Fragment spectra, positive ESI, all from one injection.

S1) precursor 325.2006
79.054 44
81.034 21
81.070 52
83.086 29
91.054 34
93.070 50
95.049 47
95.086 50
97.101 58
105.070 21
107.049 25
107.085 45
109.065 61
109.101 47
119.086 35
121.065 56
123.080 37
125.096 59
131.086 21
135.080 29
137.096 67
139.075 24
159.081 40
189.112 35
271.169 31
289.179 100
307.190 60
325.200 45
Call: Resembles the [M+H-H2O]+ spectrum of FA 18:3;O2 (m/z 293.2111); the precursor differs by +O2. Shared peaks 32, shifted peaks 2. Ion formula C18H29O5+. Treat the relationship as a lead only. Retention time: 9.5 min.
Peaks: 79.054 = C6H7+; 81.034 = C5H5O+; 81.070 = C6H9+; 83.086 = C6H11+; 91.054 = C7H7+; 93.070 = C7H9+; 95.049 = C6H7O+; 95.086 = C7H11+; 97.101 = C7H13+; 105.070 = C8H9+; 107.049 = C7H7O+; 107.085 = C8H11+; 109.065 = C7H9O+; 109.101 = C8H13+; 119.086 = C9H11+; 121.065 = C8H9O+; 123.080 = C8H11O+; 125.096 = C8H13O+; 131.086 = C10H11+ (C8H18O5 lost); 135.080 = C9H11O+ (C9H18O4 lost); 137.096 = C9H13O+ (C9H16O4 lost); 139.075 = C8H11O2+ (C10H18O3 lost); 307.190 = C18H27O4+ (H2O lost); 325.200 = precursor

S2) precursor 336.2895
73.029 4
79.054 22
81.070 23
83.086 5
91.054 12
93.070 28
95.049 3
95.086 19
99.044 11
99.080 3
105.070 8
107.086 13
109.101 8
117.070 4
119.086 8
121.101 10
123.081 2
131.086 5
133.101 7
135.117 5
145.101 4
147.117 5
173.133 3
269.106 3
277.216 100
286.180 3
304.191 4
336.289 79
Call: Composition C21H38NO2+; not identified further. Likely class: Organonitrogen compounds. Retention time: 9.9 min.
Peaks: 73.029 = C3H5O2+; 79.054 = C6H7+; 81.070 = C6H9+; 83.086 = C6H11+; 91.054 = C7H7+; 93.070 = C7H9+; 95.086 = C7H11+; 99.044 = C5H7O2+; 105.070 = C8H9+; 107.086 = C8H11+; 109.101 = C8H13+; 117.070 = C9H9+; 119.086 = C9H11+; 121.101 = C9H13+; 131.086 = C10H11+; 133.101 = C10H13+; 135.117 = C10H15+; 147.117 = C11H15+ (C10H23NO2 lost); 277.216 = C18H29O2+ (C3H9N lost); 336.289 = precursor

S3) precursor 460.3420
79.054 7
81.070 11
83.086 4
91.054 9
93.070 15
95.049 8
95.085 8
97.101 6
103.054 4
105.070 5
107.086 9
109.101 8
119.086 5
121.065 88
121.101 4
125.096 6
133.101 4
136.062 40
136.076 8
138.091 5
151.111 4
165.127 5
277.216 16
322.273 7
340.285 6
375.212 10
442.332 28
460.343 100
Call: Composition C28H46NO4+; not identified further. Retention time: 10.0 min.
Peaks: 79.054 = C6H7+; 81.070 = C6H9+; 83.086 = C6H11+; 91.054 = C7H7+; 93.070 = C7H9+; 95.049 = C6H7O+; 95.085 = C7H11+; 97.101 = C7H13+; 103.054 = C8H7+; 105.070 = C8H9+; 107.086 = C8H11+; 109.101 = C8H13+; 119.086 = C9H11+; 121.065 = C8H9O+; 121.101 = C9H13+; 125.096 = C8H13O+; 136.076 = C8H10NO+; 138.091 = C8H12NO+; 151.111 = C10H15O+; 165.127 = C11H17O+; 277.216 = C18H29O2+ (C10H17NO2 lost); 322.273 = C20H36NO2+ (C8H10O2 lost); 340.285 = C20H38NO3+ (C8H8O lost); 442.332 = C28H44NO3+ (H2O lost); 460.343 = precursor

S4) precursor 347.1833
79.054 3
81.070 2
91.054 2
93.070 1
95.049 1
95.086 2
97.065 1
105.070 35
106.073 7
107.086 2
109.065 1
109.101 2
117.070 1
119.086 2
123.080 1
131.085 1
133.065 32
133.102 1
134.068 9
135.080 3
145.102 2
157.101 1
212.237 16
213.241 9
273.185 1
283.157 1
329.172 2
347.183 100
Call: Composition C18H28NaO5+; not identified further. This ion alone may not settle the call. Retention time: 10.0 min.
Peaks: 79.054 = C6H7+; 81.070 = C6H9+; 91.054 = C7H7+; 95.049 = C6H7O+; 95.086 = C7H11+; 105.070 = C8H9+; 107.086 = C8H11+; 109.101 = C8H13+; 119.086 = C9H11+; 133.065 = C9H9O+; 135.080 = C9H11O+; 145.102 = C11H13+; 329.172 = C18H26NaO4+ (H2O lost); 347.183 = precursor

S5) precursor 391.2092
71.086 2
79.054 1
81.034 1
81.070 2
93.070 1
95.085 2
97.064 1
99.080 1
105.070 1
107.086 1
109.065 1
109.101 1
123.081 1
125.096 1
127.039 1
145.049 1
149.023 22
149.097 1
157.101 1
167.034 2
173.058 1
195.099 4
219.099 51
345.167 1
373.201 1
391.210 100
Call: Likely formula C20H32O6 ([M+Na]+, ion C20H32NaO6+). Retention time: 10.2 min.
Peaks: 95.085 = C7H11+; 149.023 = C8H5O3+; 167.034 = C8H7O4+; 195.099 = C9H16NaO3+ (C11H16O3 lost); 219.099 = C11H16NaO3+ (C9H16O3 lost); 391.210 = precursor

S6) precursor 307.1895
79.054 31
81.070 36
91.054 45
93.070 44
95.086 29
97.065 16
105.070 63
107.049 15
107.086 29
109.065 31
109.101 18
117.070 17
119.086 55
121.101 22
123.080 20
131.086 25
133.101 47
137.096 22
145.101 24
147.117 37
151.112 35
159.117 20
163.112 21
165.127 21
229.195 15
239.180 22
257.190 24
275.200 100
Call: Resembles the [M+H-H2O]+ spectrum of FA 18:2;O3 (m/z 311.2217); the precursor differs by -H4. (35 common, 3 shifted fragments) That gives C18H27O4+. The link is tentative. Retention time: 10.3 min.
Peaks: 79.054 = C6H7+; 81.070 = C6H9+; 91.054 = C7H7+; 93.070 = C7H9+; 95.086 = C7H11+; 97.065 = C6H9O+; 105.070 = C8H9+; 107.049 = C7H7O+; 107.086 = C8H11+; 109.065 = C7H9O+ (C11H18O3 lost); 109.101 = C8H13+ (C10H14O4 lost); 117.070 = C9H9+ (C9H18O4 lost); 119.086 = C9H11+ (C9H16O4 lost); 121.101 = C9H13+ (C9H14O4 lost); 123.080 = C8H11O+ (C10H16O3 lost); 131.086 = C10H11+ (C8H16O4 lost); 133.101 = C10H13+ (C8H14O4 lost); 137.096 = C9H13O+ (C9H14O3 lost); 145.101 = C11H13+ (C7H14O4 lost); 147.117 = C11H15+ (C7H12O4 lost); 151.112 = C10H15O+ (C8H12O3 lost); 159.117 = C12H15+ (C6H12O4 lost); 163.112 = C11H15O+ (C7H12O3 lost); 165.127 = C11H17O+ (C7H10O3 lost); 229.195 = C17H25+ (CH2O4 lost)

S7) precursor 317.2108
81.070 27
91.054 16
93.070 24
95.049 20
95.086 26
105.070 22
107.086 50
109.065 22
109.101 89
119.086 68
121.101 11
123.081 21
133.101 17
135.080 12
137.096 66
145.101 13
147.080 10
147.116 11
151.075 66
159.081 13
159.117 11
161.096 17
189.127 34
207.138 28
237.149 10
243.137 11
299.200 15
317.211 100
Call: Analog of 6-Oxocativic acid (CC1=CC(=O)C2C(C)(C)CCCC2(C)C1CCC(C)CC(=O)O); mass difference -4.0313, -H4. 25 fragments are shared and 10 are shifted. That gives C20H28O3 ([M+H]+). The link is tentative. Retention time: 11.2 min.
Peaks: 81.070 = C6H9+; 91.054 = C7H7+; 93.070 = C7H9+; 95.086 = C7H11+; 105.070 = C8H9+; 107.086 = C8H11+; 109.065 = C7H9O+; 109.101 = C8H13+; 119.086 = C9H11+ (C11H18O3 lost); 121.101 = C9H13+ (C11H16O3 lost); 123.081 = C8H11O+ (C12H18O2 lost); 133.101 = C10H13+ (C10H16O3 lost); 135.080 = C9H11O+ (C11H18O2 lost); 137.096 = C9H13O+ (C11H16O2 lost); 145.101 = C11H13+ (C9H16O3 lost); 147.080 = C10H11O+ (C10H18O2 lost); 147.116 = C11H15+ (C9H14O3 lost); 159.081 = C11H11O+ (C9H18O2 lost); 159.117 = C12H15+ (C8H14O3 lost); 161.096 = C11H13O+ (C9H16O2 lost); 243.137 = C16H19O2+ (C4H10O lost); 299.200 = C20H27O2+ (H2O lost); 317.211 = precursor

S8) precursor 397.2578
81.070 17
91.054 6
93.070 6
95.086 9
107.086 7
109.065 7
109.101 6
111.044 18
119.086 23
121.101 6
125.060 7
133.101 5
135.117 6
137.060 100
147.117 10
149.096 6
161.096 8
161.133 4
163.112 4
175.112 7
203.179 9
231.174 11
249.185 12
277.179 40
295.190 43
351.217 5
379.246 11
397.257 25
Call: Composition C22H37O6+; not identified further. Retention time: 11.3 min.
Peaks: 81.070 = C6H9+; 91.054 = C7H7+; 93.070 = C7H9+; 95.086 = C7H11+; 107.086 = C8H11+; 109.065 = C7H9O+; 109.101 = C8H13+; 111.044 = C6H7O2+; 119.086 = C9H11+; 121.101 = C9H13+; 125.060 = C7H9O2+; 133.101 = C10H13+; 135.117 = C10H15+; 137.060 = C8H9O2+; 147.117 = C11H15+; 149.096 = C10H13O+; 161.096 = C11H13O+; 161.133 = C12H17+; 163.112 = C11H15O+; 175.112 = C12H15O+; 203.179 = C15H23+ (C7H14O6 lost); 231.174 = C16H23O+ (C6H14O5 lost); 249.185 = C16H25O2+ (C6H12O4 lost); 277.179 = C17H25O3+ (C5H12O3 lost); 295.190 = C17H27O4+ (C5H10O2 lost); 351.217 = C20H31O5+ (C2H6O lost); 397.257 = precursor

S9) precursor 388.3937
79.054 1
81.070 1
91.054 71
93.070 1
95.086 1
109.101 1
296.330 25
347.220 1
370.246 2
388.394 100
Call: Composition C27H50N+; not identified further. Retention time: 11.9 min.
Peaks: 91.054 = C7H7+; 296.330 = C20H42N+ (C7H8 lost); 388.394 = precursor

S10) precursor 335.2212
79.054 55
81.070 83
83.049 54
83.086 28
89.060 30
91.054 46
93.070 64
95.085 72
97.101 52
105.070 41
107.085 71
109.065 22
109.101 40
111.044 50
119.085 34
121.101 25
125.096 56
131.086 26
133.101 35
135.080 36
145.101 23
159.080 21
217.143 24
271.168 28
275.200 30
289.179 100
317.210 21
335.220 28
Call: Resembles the [M+H-H2O]+ spectrum of FA 18:3;O2 (m/z 293.2111); the precursor differs by +C2H2O. (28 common, 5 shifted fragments) Ion formula C20H31O4+. The link is tentative. Retention time: 12.4 min.
Peaks: 79.054 = C6H7+; 81.070 = C6H9+; 83.049 = C5H7O+; 83.086 = C6H11+; 91.054 = C7H7+; 93.070 = C7H9+; 95.085 = C7H11+; 97.101 = C7H13+; 105.070 = C8H9+; 107.085 = C8H11+; 109.065 = C7H9O+; 109.101 = C8H13+; 111.044 = C6H7O2+; 119.085 = C9H11+; 121.101 = C9H13+; 125.096 = C8H13O+; 131.086 = C10H11+; 133.101 = C10H13+; 135.080 = C9H11O+; 145.101 = C11H13+ (C9H18O4 lost); 159.080 = C11H11O+ (C9H20O3 lost); 275.200 = C18H27O2+ (C2H4O2 lost); 317.210 = C20H29O3+ (H2O lost); 335.220 = precursor

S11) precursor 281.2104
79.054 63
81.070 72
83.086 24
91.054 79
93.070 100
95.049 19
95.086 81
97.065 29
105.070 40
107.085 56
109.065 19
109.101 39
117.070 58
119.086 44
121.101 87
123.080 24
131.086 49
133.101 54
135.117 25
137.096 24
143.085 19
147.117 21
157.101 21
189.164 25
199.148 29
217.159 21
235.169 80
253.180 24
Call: Level 3: related to the [M+H]+ ion of 8-[3-oxo-2-[(E)-pent-2-enyl]cyclopenten-1-yl]octanoic acid, CCC=CCC1=C(CCCCCCCC(=O)O)CCC1=O, with -C (-12.0000 Da). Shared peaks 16, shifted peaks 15. Ion C17H29O3+, neutral C17H28O3. The link is tentative. Retention time: 12.6 min.
Peaks: 79.054 = C6H7+; 81.070 = C6H9+; 83.086 = C6H11+ (C11H18O3 lost); 91.054 = C7H7+ (C10H22O3 lost); 93.070 = C7H9+ (C10H20O3 lost); 95.049 = C6H7O+ (C11H22O2 lost); 95.086 = C7H11+ (C10H18O3 lost); 97.065 = C6H9O+ (C11H20O2 lost); 105.070 = C8H9+ (C9H20O3 lost); 107.085 = C8H11+ (C9H18O3 lost); 109.065 = C7H9O+ (C10H20O2 lost); 109.101 = C8H13+ (C9H16O3 lost); 117.070 = C9H9+ (C8H20O3 lost); 119.086 = C9H11+ (C8H18O3 lost); 121.101 = C9H13+ (C8H16O3 lost); 123.080 = C8H11O+ (C9H18O2 lost); 131.086 = C10H11+ (C7H18O3 lost); 133.101 = C10H13+ (C7H16O3 lost); 135.117 = C10H15+ (C7H14O3 lost); 137.096 = C9H13O+ (C8H16O2 lost); 143.085 = C11H11+ (C6H18O3 lost); 147.117 = C11H15+ (C6H14O3 lost)

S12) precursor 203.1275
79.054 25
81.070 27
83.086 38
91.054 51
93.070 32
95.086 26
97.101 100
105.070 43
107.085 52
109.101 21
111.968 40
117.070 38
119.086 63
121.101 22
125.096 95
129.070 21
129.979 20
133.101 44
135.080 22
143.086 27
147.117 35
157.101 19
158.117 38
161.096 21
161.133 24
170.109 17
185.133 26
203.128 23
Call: Likely formula C10H18O4 ([M+H]+, ion C10H19O4+). Retention time: 13.1 min.
Peaks: 79.054 = C6H7+ (C4H12O4 lost); 81.070 = C6H9+ (C4H10O4 lost); 83.086 = C6H11+ (C4H8O4 lost); 91.054 = C7H7+ (C3H12O4 lost); 93.070 = C7H9+ (C3H10O4 lost); 95.086 = C7H11+ (C3H8O4 lost); 97.101 = C7H13+ (C3H6O4 lost); 105.070 = C8H9+ (C2H10O4 lost); 107.085 = C8H11+ (C2H8O4 lost); 109.101 = C8H13+ (C2H6O4 lost); 117.070 = C9H9+ (CH10O4 lost); 119.086 = C9H11+ (CH8O4 lost); 121.101 = C9H13+ (CH6O4 lost); 125.096 = C8H13O+ (C2H6O3 lost); 135.080 = C9H11O+ (CH8O3 lost); 203.128 = precursor
Structure candidates for C10H18O4 [M+H]+, most likely first: COC(=O)CCCCCCCC(=O)O, p=30%; Sebacic acid, O=C(O)CCCCCCCCC(=O)O, p=15%; other, p=55%

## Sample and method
Species: Solanum lycopersicum
MS platform: Q Exactive
Study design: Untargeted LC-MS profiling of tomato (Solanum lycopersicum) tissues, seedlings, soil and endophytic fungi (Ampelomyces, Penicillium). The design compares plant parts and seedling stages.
Material: Seedling
Extract: methanol-water (1:1)
Time: 48h
Method: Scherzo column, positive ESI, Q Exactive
Project: Tomato Endophyte Positive Mode
